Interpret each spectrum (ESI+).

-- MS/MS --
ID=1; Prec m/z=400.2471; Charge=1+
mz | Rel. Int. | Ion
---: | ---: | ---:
201.1633 | 100 | C15H21+
196.0964 | 41 | C10H14NO3+
400.2466 | 37 | C24H34NO4+ (precursor)
145.1009 | 32 | C11H13+
105.0696 | 25 | C8H9+
107.0853 | 21 | C8H11+
382.2360 | 19 | C24H32NO3+ (H2O lost)
178.0858 | 19 | C10H12NO2+
84.0442 | 17 | C4H6NO+
159.1165 | 16 | C12H15+
81.0697 | 13 | C6H9+
188.0549 | 13 | 
79.0541 | 10 | C6H7+
202.1667 | 10 | 
Interpretation: [M+H]+ of C24H33NO4. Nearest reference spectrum Altersetin, CC=CC=CC1C=CC2CC(C)CCC2C1(C)C(O)=C1C(=O)C(C(C)O)N=C1O; the fit is partial, so an isomer is as likely. Ambiguous: CC=CC=CC1C=CC2CC(C)CCC2C1(C)C(=O)c1c(O)[nH]c(C(C)O)c1O fits too. Retention 6.9 min.

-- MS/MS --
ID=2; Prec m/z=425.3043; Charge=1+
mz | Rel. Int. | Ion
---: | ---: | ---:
425.3061 | 100 | C28H41O3+ (precursor)
69.0698 | 54 | C5H9+
407.2939 | 52 | C28H39O2+ (H2O lost)
173.0957 | 51 | C12H13O+
81.0697 | 49 | C6H9+
95.0853 | 33 | C7H11+
83.0853 | 28 | C6H11+
71.0854 | 27 | C5H11+
109.1010 | 22 | C8H13+
107.0852 | 22 | C8H11+
243.1375 | 19 | C16H19O2+
123.1166 | 17 | C9H15+
283.1682 | 15 | C19H23O2+
57.0701 | 15 | C4H9+
Interpretation: Composition C28H41O3+; not identified further. Retention 7.1 min.

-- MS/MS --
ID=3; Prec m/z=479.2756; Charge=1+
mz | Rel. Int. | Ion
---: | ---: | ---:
479.2753 | 100 | C25H44KO6+ (precursor)
353.2076 | 39 | C18H34KO4+
354.2110 | 5 | 
394.2339 | 1 | 
294.1941 | 1 | 
412.1786 | 1 | 
308.2933 | 1 | 
Interpretation: C25H44KO6+; most likely C25H44O6 as [M+K]+. No structure assigned. Class: Benzene and substituted derivatives. Another ion of the same compound would help confirm this. Retention 7.0 min.

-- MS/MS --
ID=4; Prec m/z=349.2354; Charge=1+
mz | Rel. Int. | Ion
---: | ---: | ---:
349.2346 | 100 | C21H33O4+ (precursor)
109.1010 | 32 | C8H13+
331.2259 | 27 | C21H31O3+ (H2O lost)
95.0853 | 21 | C7H11+
69.0698 | 20 | C5H9+
93.0697 | 19 | C7H9+
81.0697 | 18 | C6H9+
107.0854 | 18 | C8H11+
313.2156 | 16 | C21H29O2+ (2 H2O lost)
141.0544 | 15 | C7H9O3+
123.0437 | 12 | C7H7O2+
95.0490 | 12 | C6H7O+
135.1166 | 11 | C10H15+
121.1009 | 11 | 
Interpretation: C21H33O4+; most likely C21H32O4 as [M+H]+. No structure assigned. Class: Prenol lipids. Retention 6.9 min.

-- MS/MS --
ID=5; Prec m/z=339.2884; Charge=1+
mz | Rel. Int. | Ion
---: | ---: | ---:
339.2885 | 100 | C21H39O3+ (precursor)
69.0699 | 33 | C5H9+
83.0854 | 30 | C6H11+
95.0854 | 28 | C7H11+
81.0698 | 24 | C6H9+
97.1010 | 22 | C7H13+
121.1010 | 17 | 
67.0542 | 16 | C5H7+
109.1010 | 15 | C8H13+
55.0545 | 14 | C4H7+
135.1166 | 14 | C10H15+
57.0701 | 14 | C4H9+
57.0337 | 13 | C3H5O+
93.0698 | 9 | C7H9+
Interpretation: Composition C21H39O3+; not identified further. Class: Glycerolipids. Retention 6.9 min.

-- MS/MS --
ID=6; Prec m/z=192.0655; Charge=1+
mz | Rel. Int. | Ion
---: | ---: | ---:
192.0643 | 100 | C10H10NO3+ (precursor)
174.0546 | 78 | C10H8NO2+ (H2O lost)
151.0386 | 6 | C8H7O3+ (C2H3N lost)
175.0582 | 4 | 
150.0546 | 2 | 
135.1165 | 2 | 
121.1007 | 2 | 
107.0854 | 2 | 
109.1009 | 2 | 
95.0853 | 1 | 
135.9969 | 1 | 
150.0265 | 1 | 
133.1010 | 1 | 
93.0696 | 1 | 
Interpretation: Composition C10H10NO3+; not identified further. Retention 7.0 min.

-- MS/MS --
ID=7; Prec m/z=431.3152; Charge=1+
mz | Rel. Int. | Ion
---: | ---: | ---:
271.2050 | 100 | C19H27O+
413.3038 | 30 | C27H41O3+ (H2O lost)
161.1321 | 23 | C12H17+
272.2085 | 15 | 
431.3144 | 13 | C27H43O4+ (precursor)
214.1069 | 10 | 
355.2620 | 8 | C24H35O2+ (C3H8O2 lost)
253.1945 | 8 | C19H25+
113.0594 | 7 | C6H9O2+
412.2832 | 6 | 
85.0646 | 6 | C5H9O+
414.3076 | 6 | 
170.1171 | 3 | 
182.1171 | 3 | 
Interpretation: C27H43O4+; most likely C27H42O4 as [M+H]+. No structure assigned. Class: Steroids and steroid derivatives. Retention 7.2 min.

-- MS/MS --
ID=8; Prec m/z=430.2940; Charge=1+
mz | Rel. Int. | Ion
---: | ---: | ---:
214.1068 | 100 | C10H16NO4+
412.2834 | 81 | C26H38NO3+ (H2O lost)
170.1171 | 29 | C9H16NO2+
182.1171 | 27 | C10H16NO2+
394.2727 | 16 | C26H36NO2+ (2 H2O lost)
413.2874 | 14 | 
430.2940 | 12 | C26H40NO4+ (precursor)
161.1321 | 11 | C12H17+
340.2260 | 11 | C22H30NO2+ (C4H10O2 lost)
358.2364 | 11 | C22H32NO3+ (C4H8O lost)
271.2049 | 8 | 
316.2258 | 7 | C20H30NO2+
196.0963 | 7 | C10H14NO3+
163.1476 | 7 | C12H19+
Interpretation: C26H39NO4, [M+H]+, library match (level 2). SMILES C1(C)CC(C)C2C(C=CC(C3(C)OC3C)C2C(=O)c2c(O)c(C(C)CC)n(C)c2O)C1. Retention 7.1 min.

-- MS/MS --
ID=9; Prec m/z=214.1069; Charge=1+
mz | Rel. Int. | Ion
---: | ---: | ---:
172.0964 | 100 | C8H14NO3+ (C2H2O lost)
214.1069 | 34 | C10H16NO4+ (precursor)
57.0701 | 10 | C4H9+
196.0964 | 8 | C10H14NO3+ (H2O lost)
85.0646 | 7 | C5H9O+
86.0962 | 6 | C5H12N+
173.0997 | 5 | 
140.0340 | 5 | C6H6NO3+ (C4H10O lost)
154.0858 | 3 | 
112.0755 | 3 | 
102.0184 | 2 | 
129.0908 | 2 | 
128.0339 | 2 | 
81.0697 | 2 | 
Interpretation: Composition C10H16NO4+; not identified further. May be an in-source fragment. Retention 6.9 min.

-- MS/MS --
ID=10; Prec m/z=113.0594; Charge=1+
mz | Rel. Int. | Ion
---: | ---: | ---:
113.0595 | 100 | C6H9O2+ (precursor)
69.0335 | 64 | C4H5O+ (C2H4O lost)
96.0806 | 5 | 
79.0541 | 4 | 
69.0699 | 3 | C5H9+ (CO2 lost)
70.0287 | 3 | 
68.0495 | 3 | 
67.0543 | 2 | 
96.0078 | 2 | 
71.0491 | 2 | 
97.0646 | 2 | 
70.0368 | 2 | 
95.0855 | 1 | 
53.0024 | 1 | 
Interpretation: Composition C6H9O2+; not identified further. May be an in-source fragment. Retention 6.8 min.

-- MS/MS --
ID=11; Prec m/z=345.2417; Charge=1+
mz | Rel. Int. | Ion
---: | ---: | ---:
109.1010 | 100 | C8H13+
95.0489 | 86 | C6H7O+
123.0438 | 81 | C7H7O2+
155.0699 | 63 | C8H11O3+
345.2413 | 48 | C22H33O3+ (precursor)
191.1790 | 42 | C14H23+
106.0497 | 36 | 
295.2048 | 35 | C21H27O+ (CH6O2 lost)
135.1165 | 34 | C10H15+
189.1634 | 34 | C14H21+
121.1010 | 31 | 
95.0853 | 29 | C7H11+
327.2311 | 29 | C22H31O2+ (H2O lost)
81.0697 | 24 | C6H9+
Interpretation: Composition C22H33O3+; not identified further. Retention 7.1 min.

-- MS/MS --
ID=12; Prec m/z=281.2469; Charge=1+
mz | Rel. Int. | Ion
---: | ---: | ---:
69.0698 | 100 | C5H9+
83.0854 | 90 | C6H11+
97.1010 | 82 | C7H13+
95.0854 | 66 | C7H11+
81.0697 | 66 | C6H9+
109.1010 | 46 | C8H13+
245.2259 | 39 | C18H29+ (2 H2O lost)
57.0701 | 39 | C4H9+
55.0545 | 37 | C4H7+
111.1166 | 37 | C8H15+
133.1009 | 36 | C10H13+
67.0542 | 32 | C5H7+
263.2365 | 29 | C18H31O+ (H2O lost)
147.1166 | 29 | C11H15+
Interpretation: Composition C18H33O2+; not identified further. Class: Fatty Acyls. Retention 6.8 min.

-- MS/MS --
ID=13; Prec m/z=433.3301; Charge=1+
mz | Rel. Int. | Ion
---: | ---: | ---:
273.2206 | 100 | C19H29O+
415.3194 | 32 | C27H43O3+ (H2O lost)
255.2101 | 31 | C19H27+
272.2084 | 29 | 
161.1320 | 26 | C12H17+
433.3300 | 18 | C27H45O4+ (precursor)
274.2241 | 14 | 
271.2051 | 13 | C19H27O+
414.3061 | 12 | 
119.0852 | 8 | C9H11+
85.0646 | 8 | C5H9O+
113.0594 | 7 | C6H9O2+
357.2771 | 7 | C24H37O2+ (C3H8O2 lost)
147.1165 | 6 | C11H15+
Interpretation: Composition C27H45O4+; not identified further. Retention 6.9 min.

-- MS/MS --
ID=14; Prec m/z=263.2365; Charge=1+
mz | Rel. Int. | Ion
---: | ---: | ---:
263.2365 | 100 | C18H31O+ (precursor)
245.2259 | 56 | C18H29+ (H2O lost)
95.0854 | 43 | C7H11+
81.0698 | 39 | C6H9+
109.1010 | 33 | C8H13+
67.0542 | 23 | C5H7+
133.1010 | 19 | C10H13+
147.1165 | 18 | C11H15+
123.1166 | 17 | C9H15+
121.1010 | 17 | 
119.0854 | 16 | C9H11+
135.1167 | 15 | C10H15+
93.0698 | 14 | C7H9+
161.1321 | 14 | C12H17+
Interpretation: Composition C18H31O+; not identified further. Retention 7.0 min.

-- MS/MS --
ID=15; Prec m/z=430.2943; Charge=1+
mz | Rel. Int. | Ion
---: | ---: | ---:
214.1069 | 100 | C10H16NO4+
412.2835 | 79 | C26H38NO3+ (H2O lost)
271.2051 | 77 | 
413.3005 | 29 | 
170.1171 | 29 | C9H16NO2+
182.1172 | 25 | C10H16NO2+
161.1321 | 21 | C12H17+
253.1945 | 18 | 
430.2951 | 16 | C26H40NO4+ (precursor)
394.2733 | 16 | C26H36NO2+ (2 H2O lost)
358.2366 | 12 | C22H32NO3+ (C4H8O lost)
340.2261 | 11 | C22H30NO2+ (C4H10O2 lost)
213.1633 | 8 | C16H21+
196.0962 | 8 | C10H14NO3+
Interpretation: C26H39NO4, [M+H]+: C1(C2(C)OC2C)C=CC2CC(C)CC(C)C2C1C(=O)c1c(O)c(C(C)CC)n(C)c1O or an isomer (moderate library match). Retention 6.9 min.

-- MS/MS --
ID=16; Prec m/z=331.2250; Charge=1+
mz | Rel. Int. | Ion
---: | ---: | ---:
331.2258 | 100 | C21H31O3+ (precursor)
313.2153 | 93 | C21H29O2+ (H2O lost)
109.1010 | 83 | C8H13+
191.1790 | 57 | C14H23+
295.2048 | 55 | C21H27O+ (2 H2O lost)
141.0543 | 50 | C7H9O3+
123.0437 | 47 | C7H7O2+
95.0489 | 44 | C6H7O+
135.1165 | 44 | C10H15+
189.1633 | 37 | C14H21+
95.0853 | 33 | C7H11+
121.1009 | 31 | 
107.0853 | 28 | C8H11+
81.0697 | 26 | C6H9+
Interpretation: Composition C21H31O3+; not identified further. Class: Prenol lipids. Retention 7.2 min.

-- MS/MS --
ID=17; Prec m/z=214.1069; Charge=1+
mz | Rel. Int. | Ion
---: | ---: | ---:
172.0965 | 100 | C8H14NO3+ (C2H2O lost)
214.1070 | 40 | C10H16NO4+ (precursor)
57.0701 | 11 | C4H9+
196.0966 | 8 | C10H14NO3+ (H2O lost)
85.0646 | 7 | C5H9O+
86.0963 | 5 | C5H12N+
140.0339 | 5 | C6H6NO3+ (C4H10O lost)
173.0999 | 5 | 
154.0860 | 3 | 
112.0756 | 2 | 
129.0908 | 2 | 
69.0698 | 2 | 
102.0183 | 2 | 
128.0340 | 2 | 
Interpretation: Composition C10H16NO4+; not identified further. Retention 7.1 min.

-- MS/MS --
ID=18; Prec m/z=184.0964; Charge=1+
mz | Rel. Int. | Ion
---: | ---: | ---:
184.0964 | 100 | C9H14NO3+ (precursor)
139.0750 | 36 | C8H11O2+ (CH3NO lost)
125.0594 | 26 | C7H9O2+ (C2H5NO lost)
167.0698 | 22 | C9H11O3+ (NH3 lost)
166.0858 | 10 | C9H12NO2+ (H2O lost)
157.0855 | 5 | C8H13O3+ (HCN lost)
142.0496 | 5 | C6H8NO3+ (C3H6 lost)
142.0859 | 4 | C7H12NO2+ (C2H2O lost)
97.0646 | 3 | C6H9O+ (C3H5NO2 lost)
121.0645 | 3 | C8H9O+ (CH5NO2 lost)
124.0755 | 2 | C7H10NO+ (C2H4O2 lost)
81.0697 | 2 | C6H9+
121.1009 | 2 | 
140.0784 | 2 | 
Interpretation: C9H14NO3+; most likely C9H13NO3 as [M+H]+. No structure assigned. Retention 6.9 min.
Candidates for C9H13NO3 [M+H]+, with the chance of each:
- 3-Aipta, CC(=O)C1=C(O)C(C(C)C)NC1=O 0.15
- other 0.85

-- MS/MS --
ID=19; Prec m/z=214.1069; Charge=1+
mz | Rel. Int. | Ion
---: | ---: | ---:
172.0964 | 100 | C8H14NO3+ (C2H2O lost)
214.1070 | 32 | C10H16NO4+ (precursor)
57.0700 | 11 | C4H9+
196.0964 | 8 | C10H14NO3+ (H2O lost)
85.0646 | 7 | C5H9O+
173.0999 | 5 | 
62.0601 | 5 | C2H8NO+
86.0962 | 5 | C5H12N+
140.0340 | 5 | C6H6NO3+ (C4H10O lost)
69.0698 | 3 | 
112.0754 | 3 | 
154.0858 | 3 | 
129.0908 | 2 | 
102.0183 | 2 | 
Interpretation: Composition C10H16NO4+; not identified further. Retention 6.7 min.

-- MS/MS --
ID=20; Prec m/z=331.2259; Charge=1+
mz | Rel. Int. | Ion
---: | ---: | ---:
109.1010 | 100 | C8H13+
313.2153 | 61 | C21H29O2+ (H2O lost)
331.2261 | 60 | C21H31O3+ (precursor)
141.0544 | 40 | C7H9O3+
191.1791 | 40 | C14H23+
95.0489 | 37 | C6H7O+
135.1166 | 37 | C10H15+
121.1009 | 36 | 
123.0438 | 36 | C7H7O2+
95.0853 | 35 | C7H11+
295.2048 | 34 | C21H27O+ (2 H2O lost)
81.0697 | 30 | C6H9+
163.1477 | 29 | C12H19+
107.0853 | 28 | C8H11+
Interpretation: C21H31O3+; most likely C21H30O3 as [M+H]+. No structure assigned. Class: Prenol lipids. Retention 6.8 min.

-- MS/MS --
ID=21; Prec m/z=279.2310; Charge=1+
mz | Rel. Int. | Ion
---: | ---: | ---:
81.0697 | 100 | C6H9+
95.0853 | 91 | C7H11+
67.0542 | 70 | C5H7+
279.2309 | 61 | C18H31O2+ (precursor)
109.1010 | 56 | C8H13+
123.1166 | 33 | C9H15+
149.0230 | 26 | 
137.1323 | 19 | C10H17+
135.1165 | 17 | C10H15+
69.0698 | 17 | C5H9+
121.1009 | 17 | 
107.0853 | 16 | C8H11+
93.0697 | 15 | C7H9+
261.2208 | 15 | C18H29O+ (H2O lost)
Interpretation: Composition C18H31O2+; not identified further. Class: Fatty Acyls. Retention 7.2 min.

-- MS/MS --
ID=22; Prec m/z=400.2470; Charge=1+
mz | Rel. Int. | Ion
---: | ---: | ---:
201.1633 | 100 | C15H21+
196.0965 | 38 | C10H14NO3+
400.2469 | 35 | C24H34NO4+ (precursor)
145.1009 | 32 | C11H13+
105.0697 | 23 | C8H9+
382.2364 | 21 | C24H32NO3+ (H2O lost)
107.0853 | 18 | C8H11+
178.0859 | 17 | C10H12NO2+
84.0442 | 16 | C4H6NO+
159.1164 | 14 | C12H15+
81.0697 | 13 | C6H9+
188.0549 | 13 | 
152.0339 | 11 | C7H6NO3+
79.0541 | 10 | C6H7+
Interpretation: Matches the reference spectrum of Altersetin. Formula C24H33NO4, ion [M+H]+, structure CC=CC=CC1C=CC2CC(C)CCC2C1(C)C(O)=C1C(=O)C(C(C)O)N=C1O. Ambiguous: CC=CC=CC1C=CC2CC(C)CCC2C1(C)C(=O)c1c(O)[nH]c(C(C)O)c1O fits too. (Pyrrolines). Retention 7.2 min.

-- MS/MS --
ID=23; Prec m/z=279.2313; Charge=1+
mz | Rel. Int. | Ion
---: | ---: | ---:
279.2311 | 100 | C18H31O2+ (precursor)
81.0697 | 94 | C6H9+
95.0853 | 87 | C7H11+
99.0802 | 76 | C6H11O+
71.0854 | 72 | C5H11+
67.0542 | 62 | C5H7+
149.0230 | 56 | 
147.1165 | 53 | C11H15+
109.1010 | 43 | C8H13+
165.1270 | 29 | C11H17O+
123.1165 | 23 | C9H15+
261.2208 | 22 | C18H29O+ (H2O lost)
121.1009 | 18 | 
137.1322 | 18 | C10H17+
Interpretation: Composition C18H31O2+; not identified further. Class: Fatty Acyls. Retention 7.0 min.

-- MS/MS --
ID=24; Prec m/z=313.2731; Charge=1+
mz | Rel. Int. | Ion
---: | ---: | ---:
69.0698 | 100 | C5H9+
313.2730 | 96 | C19H37O3+ (precursor)
83.0854 | 90 | C6H11+
81.0697 | 77 | C6H9+
91.0541 | 72 | C7H7+
97.1010 | 72 | C7H13+
95.0854 | 69 | C7H11+
57.0701 | 59 | C4H9+
71.0855 | 56 | C5H11+
109.1010 | 53 | C8H13+
141.1272 | 38 | C9H17O+
55.0545 | 36 | C4H7+
123.1166 | 33 | C9H15+
67.0542 | 31 | C5H7+
Interpretation: Composition C19H37O3+; not identified further. Class: Fatty Acyls. Retention 7.0 min.

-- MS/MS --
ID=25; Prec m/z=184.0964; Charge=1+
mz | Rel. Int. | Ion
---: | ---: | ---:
184.0964 | 100 | C9H14NO3+ (precursor)
139.0751 | 37 | C8H11O2+ (CH3NO lost)
125.0594 | 26 | C7H9O2+ (C2H5NO lost)
167.0699 | 21 | C9H11O3+ (NH3 lost)
166.0858 | 10 | C9H12NO2+ (H2O lost)
157.0856 | 5 | C8H13O3+ (HCN lost)
142.0496 | 4 | C6H8NO3+ (C3H6 lost)
142.0860 | 4 | C7H12NO2+ (C2H2O lost)
97.0646 | 3 | C6H9O+ (C3H5NO2 lost)
121.0645 | 3 | C8H9O+ (CH5NO2 lost)
81.0697 | 2 | C6H9+
111.0802 | 2 | C7H11O+ (C2H3NO2 lost)
124.0754 | 2 | C7H10NO+ (C2H4O2 lost)
121.1010 | 2 | 
Interpretation: C9H14NO3+; most likely C9H13NO3 as [M+H]+. No structure assigned. Retention 7.2 min.
Candidates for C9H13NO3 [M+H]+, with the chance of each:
- 3-Aipta, CC(=O)C1=C(O)C(C(C)C)NC1=O 0.15
- other 0.85

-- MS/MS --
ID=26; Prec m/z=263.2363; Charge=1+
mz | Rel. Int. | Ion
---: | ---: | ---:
263.2364 | 100 | C18H31O+ (precursor)
245.2258 | 51 | C18H29+ (H2O lost)
95.0854 | 49 | C7H11+
81.0697 | 49 | C6H9+
109.1010 | 39 | C8H13+
67.0542 | 24 | C5H7+
133.1010 | 19 | C10H13+
123.1166 | 18 | C9H15+
121.1010 | 16 | 
147.1165 | 16 | C11H15+
135.1165 | 14 | C10H15+
149.1321 | 14 | C11H17+
107.0853 | 14 | C8H11+
119.0853 | 14 | C9H11+
Interpretation: Composition C18H31O+; not identified further. Class: Fatty Acyls. Retention 6.8 min.

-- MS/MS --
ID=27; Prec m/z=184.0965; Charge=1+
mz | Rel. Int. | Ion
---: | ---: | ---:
184.0965 | 100 | C9H14NO3+ (precursor)
139.0751 | 37 | C8H11O2+ (CH3NO lost)
125.0595 | 27 | C7H9O2+ (C2H5NO lost)
167.0699 | 22 | C9H11O3+ (NH3 lost)
166.0859 | 9 | C9H12NO2+ (H2O lost)
157.0856 | 5 | C8H13O3+ (HCN lost)
142.0496 | 4 | C6H8NO3+ (C3H6 lost)
142.0860 | 4 | C7H12NO2+ (C2H2O lost)
97.0646 | 3 | C6H9O+ (C3H5NO2 lost)
121.0646 | 3 | C8H9O+ (CH5NO2 lost)
81.0698 | 3 | C6H9+
111.0802 | 2 | C7H11O+ (C2H3NO2 lost)
124.0755 | 2 | C7H10NO+ (C2H4O2 lost)
140.0786 | 2 | 
Interpretation: C9H14NO3+; most likely C9H13NO3 as [M+H]+. No structure assigned. Retention 7.1 min.
Candidates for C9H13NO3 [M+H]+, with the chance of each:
- 3-Aipta, CC(=O)C1=C(O)C(C(C)C)NC1=O 0.15
- other 0.85

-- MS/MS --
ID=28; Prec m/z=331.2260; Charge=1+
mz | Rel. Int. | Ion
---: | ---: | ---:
109.1009 | 100 | C8H13+
313.2154 | 65 | C21H29O2+ (H2O lost)
331.2258 | 63 | C21H31O3+ (precursor)
141.0543 | 54 | C7H9O3+
95.0489 | 50 | C6H7O+
123.0437 | 50 | C7H7O2+
295.2049 | 48 | C21H27O+ (2 H2O lost)
191.1790 | 44 | C14H23+
135.1165 | 43 | C10H15+
189.1633 | 41 | C14H21+
95.0853 | 36 | C7H11+
121.1009 | 36 | 
81.0697 | 30 | C6H9+
107.0853 | 28 | C8H11+
Interpretation: Composition C21H31O3+; not identified further. Class: Prenol lipids. Retention 7.0 min.

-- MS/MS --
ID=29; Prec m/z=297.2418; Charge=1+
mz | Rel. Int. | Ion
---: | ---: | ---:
279.2311 | 100 | C18H31O2+ (H2O lost)
99.0802 | 95 | C6H11O+
71.0854 | 85 | C5H11+
81.0697 | 54 | C6H9+
95.0853 | 48 | C7H11+
147.1165 | 48 | C11H15+
109.1010 | 30 | C8H13+
67.0542 | 29 | C5H7+
261.2207 | 29 | C18H29O+ (2 H2O lost)
169.1219 | 21 | C10H17O2+
165.1270 | 20 | C11H17O+
163.1477 | 19 | C12H19+
243.2101 | 19 | C18H27+ (3 H2O lost)
69.0698 | 17 | C5H9+
Interpretation: Composition C18H33O3+; not identified further. Retention 7.0 min.

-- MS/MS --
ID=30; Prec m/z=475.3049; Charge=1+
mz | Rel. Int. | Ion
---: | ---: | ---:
191.1063 | 100 | C12H15O2+
69.0698 | 80 | C5H9+
179.1063 | 61 | C11H15O2+
303.2310 | 57 | C20H31O2+
83.0853 | 32 | C6H11+
135.0802 | 26 | C9H11O+
125.1322 | 26 | C9H17+
434.1124 | 23 | 
378.0498 | 22 | 
81.0697 | 19 | C6H9+
475.3005 | 19 | C28H43O6+ (precursor)
173.0958 | 17 | C12H13O+
57.0701 | 17 | C4H9+
161.0957 | 16 | C11H13O+
Interpretation: Composition C28H43O6+; not identified further. Class: Prenol lipids. Retention 6.8 min.

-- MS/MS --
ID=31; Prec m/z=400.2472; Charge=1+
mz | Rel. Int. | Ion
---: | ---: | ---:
201.1633 | 100 | C15H21+
400.2466 | 40 | C24H34NO4+ (precursor)
196.0965 | 38 | C10H14NO3+
145.1008 | 30 | C11H13+
105.0697 | 22 | C8H9+
382.2363 | 21 | C24H32NO3+ (H2O lost)
107.0853 | 19 | C8H11+
178.0859 | 16 | C10H12NO2+
84.0442 | 14 | C4H6NO+
159.1163 | 13 | C12H15+
81.0697 | 12 | C6H9+
188.0550 | 12 | 
202.1667 | 10 | 
182.0808 | 9 | C9H12NO3+
Interpretation: [M+H]+, C24H33NO4, CC=CC=CC1C=CC2CC(C)CCC2C1(C)C(O)=C1C(=O)C(C(C)O)N=C1O, Altersetin [level 2] Ambiguous: CC=CC=CC1C=CC2CC(C)CCC2C1(C)C(=O)c1c(O)[nH]c(C(C)O)c1O fits too. Class: Organoheterocyclic compounds / Pyrrolines. Retention 7.0 min.

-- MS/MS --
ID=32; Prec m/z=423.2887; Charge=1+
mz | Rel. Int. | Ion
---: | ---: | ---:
423.2870 | 100 | C28H39O3+ (precursor)
173.0958 | 85 | C12H13O+
71.0855 | 80 | C5H11+
69.0698 | 33 | C5H9+
81.0698 | 31 | C6H9+
95.0853 | 24 | C7H11+
405.2761 | 22 | 
107.0853 | 21 | C8H11+
83.0853 | 19 | C6H11+
111.0802 | 15 | C7H11O+
163.1478 | 15 | C12H19+
123.1166 | 15 | C9H15+
121.1009 | 15 | 
109.1010 | 14 | C8H13+
Interpretation: Composition C28H39O3+; not identified further. Retention 7.1 min.

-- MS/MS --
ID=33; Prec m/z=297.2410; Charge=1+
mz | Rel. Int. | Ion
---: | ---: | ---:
279.2312 | 100 | C18H31O2+ (H2O lost)
81.0697 | 76 | C6H9+
95.0853 | 75 | C7H11+
67.0542 | 50 | C5H7+
135.1165 | 48 | C10H15+
121.1009 | 46 | 
109.1010 | 46 | C8H13+
69.0698 | 42 | C5H9+
71.0854 | 40 | C5H11+
99.0802 | 40 | C6H11O+
83.0853 | 40 | C6H11+
261.2206 | 37 | C18H29O+ (2 H2O lost)
183.1376 | 36 | C11H19O2+
107.0853 | 36 | C8H11+
Interpretation: Composition C18H33O3+; not identified further. Retention 7.2 min.

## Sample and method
Species: Alternaria
Mass spectrometer: Q Exactive
Study design: Nearly 200 Alternaria isolates from a citizen-science soil collection were cultured in duplicate on Cheerios solid medium and extracted with ethyl acetate. LC-MS/MS profiling was used to assess chemical feature and scaffold diversity across ITS-based clades.
Extract: ethyl acetate
Method: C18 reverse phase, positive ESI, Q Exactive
Material: fungal culture extract
Time: 3 weeks
Project: Chemical and Genetic Fungal Diversity
